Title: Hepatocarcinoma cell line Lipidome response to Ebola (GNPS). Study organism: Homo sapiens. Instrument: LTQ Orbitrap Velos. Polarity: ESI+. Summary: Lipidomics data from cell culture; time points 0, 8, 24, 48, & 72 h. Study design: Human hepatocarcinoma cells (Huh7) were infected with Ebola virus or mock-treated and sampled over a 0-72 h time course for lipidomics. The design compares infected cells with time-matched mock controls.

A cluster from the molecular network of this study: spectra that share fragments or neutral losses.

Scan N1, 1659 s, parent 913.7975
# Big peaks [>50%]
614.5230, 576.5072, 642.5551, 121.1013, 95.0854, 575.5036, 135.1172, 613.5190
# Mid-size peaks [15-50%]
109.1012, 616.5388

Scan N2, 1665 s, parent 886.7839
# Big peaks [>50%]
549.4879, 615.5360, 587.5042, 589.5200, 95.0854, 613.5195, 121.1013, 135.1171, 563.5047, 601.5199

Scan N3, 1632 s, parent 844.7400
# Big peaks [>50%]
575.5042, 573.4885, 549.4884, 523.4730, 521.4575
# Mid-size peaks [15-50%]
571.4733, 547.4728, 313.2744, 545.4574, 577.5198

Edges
N1 vs N2: delta m/z 27.0136, +CHN
N2 vs N3: delta m/z 42.0439, +C3H6

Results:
N2: Lipid: TG 53:4 (C56H100O6, [M+NH4]+).
N1: Ion formula probably C57H105N2O6+. This ion alone may not settle the call.
N3: [M+NH4]+ of TG 50:4, C53H94O6 (rule-based lipid annotation).
